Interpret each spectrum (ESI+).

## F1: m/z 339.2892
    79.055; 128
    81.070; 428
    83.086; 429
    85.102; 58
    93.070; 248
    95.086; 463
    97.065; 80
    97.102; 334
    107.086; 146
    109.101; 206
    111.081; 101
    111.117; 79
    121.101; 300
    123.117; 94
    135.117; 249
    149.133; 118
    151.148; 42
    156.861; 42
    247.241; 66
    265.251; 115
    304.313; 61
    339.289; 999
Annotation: The ion is C21H39O3+. (p = 1.00). Observed at 506 s.
Peak assignments: 79.055 C6H7+; 81.070 C6H9+; 83.086 C6H11+; 85.102 C6H13+; 93.070 C7H9+; 95.086 C7H11+; 97.065 C6H9O+; 97.102 C7H13+; 107.086 C8H11+; 109.101 C8H13+; 111.081 C7H11O+; 111.117 C8H15+; 121.101 C9H13+; 123.117 C9H15+; 135.117 C10H15+; 149.133 C11H17+ (C10H22O3 lost); 151.148 C11H19+ (C10H20O3 lost); 339.289 C21H39O3+ precursor

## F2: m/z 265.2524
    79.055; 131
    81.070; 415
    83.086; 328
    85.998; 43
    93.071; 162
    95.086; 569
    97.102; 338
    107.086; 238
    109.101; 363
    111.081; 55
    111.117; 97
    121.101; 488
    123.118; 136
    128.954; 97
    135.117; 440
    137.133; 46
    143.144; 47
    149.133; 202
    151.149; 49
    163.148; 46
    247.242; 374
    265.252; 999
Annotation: The ion is C18H33O+. Likely class: Fatty Acyls. (p = 1.00). Observed at 507 s.
Peak assignments: 79.055 C6H7+ (C12H26O lost); 81.070 C6H9+ (C12H24O lost); 83.086 C6H11+ (C12H22O lost); 93.071 C7H9+ (C11H24O lost); 95.086 C7H11+ (C11H22O lost); 97.102 C7H13+ (C11H20O lost); 107.086 C8H11+ (C10H22O lost); 109.101 C8H13+ (C10H20O lost); 111.081 C7H11O+ (C11H22 lost); 111.117 C8H15+ (C10H18O lost); 121.101 C9H13+ (C9H20O lost); 123.118 C9H15+ (C9H18O lost); 135.117 C10H15+ (C8H18O lost); 137.133 C10H17+ (C8H16O lost); 149.133 C11H17+ (C7H16O lost); 151.149 C11H19+ (C7H14O lost); 163.148 C12H19+ (C6H14O lost); 247.242 C18H31+ (H2O lost); 265.252 C18H33O+ precursor

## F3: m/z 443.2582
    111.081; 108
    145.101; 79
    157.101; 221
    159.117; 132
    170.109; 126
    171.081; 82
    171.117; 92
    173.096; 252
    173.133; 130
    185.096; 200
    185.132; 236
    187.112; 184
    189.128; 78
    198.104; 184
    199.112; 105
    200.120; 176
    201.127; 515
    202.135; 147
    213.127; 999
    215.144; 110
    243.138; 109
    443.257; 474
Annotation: The ion is best explained as C30H35O3+. Observed at 513 s.
Peak assignments: 111.081 C7H11O+; 145.101 C11H13+; 157.101 C12H13+; 159.117 C12H15+; 170.109 C13H14+•; 171.081 C12H11O+; 171.117 C13H15+; 173.096 C12H13O+; 173.133 C13H17+; 185.096 C13H13O+; 185.132 C14H17+; 187.112 C13H15O+; 189.128 C13H17O+; 198.104 C14H14O+•; 199.112 C14H15O+; 200.120 C14H16O+•; 201.127 C14H17O+; 202.135 C14H18O+•; 213.127 C15H17O+; 215.144 C15H19O+; 243.138 C16H19O2+; 443.257 C30H35O3+ precursor

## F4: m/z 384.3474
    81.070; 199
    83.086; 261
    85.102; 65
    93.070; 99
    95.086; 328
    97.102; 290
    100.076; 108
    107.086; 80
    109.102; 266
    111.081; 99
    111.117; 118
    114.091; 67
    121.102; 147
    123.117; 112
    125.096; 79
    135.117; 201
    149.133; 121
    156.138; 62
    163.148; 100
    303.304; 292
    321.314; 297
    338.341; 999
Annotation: Likely formula C23H45NO3 ([M+H]+, ion C23H46NO3+). (p = 0.97). Observed at 559 s.
Candidates for C23H45NO3 [M+H]+, with the chance of each: 23-amino-23-oxotricosanoic acid, NC(=O)CCCCCCCCCCCCCCCCCCCCCC(=O)O, p=0.14; none of these, p=0.86
Peak assignments: 81.070 C6H9+; 83.086 C6H11+; 85.102 C6H13+; 93.070 C7H9+; 95.086 C7H11+; 97.102 C7H13+; 100.076 C5H10NO+; 107.086 C8H11+; 109.102 C8H13+; 111.081 C7H11O+; 111.117 C8H15+; 114.091 C6H12NO+; 121.102 C9H13+; 123.117 C9H15+; 125.096 C8H13O+; 135.117 C10H15+; 149.133 C11H17+; 156.138 C9H18NO+; 163.148 C12H19+; 303.304 C22H39+ (CH7NO3 lost); 338.341 C22H44NO+ (CH2O2 lost)

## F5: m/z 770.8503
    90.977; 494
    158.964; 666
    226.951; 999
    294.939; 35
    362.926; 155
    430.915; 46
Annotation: Not annotated. Observed at 617 s.

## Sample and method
Organism: Stachytarpheta cayennensis
Mass spectrometer: Q Exactive
Latitude and longitude as deposited: 21.62 N, 158.02 W
Method: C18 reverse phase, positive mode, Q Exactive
Extract: methanol-water (4:1)
Material: plant
Title: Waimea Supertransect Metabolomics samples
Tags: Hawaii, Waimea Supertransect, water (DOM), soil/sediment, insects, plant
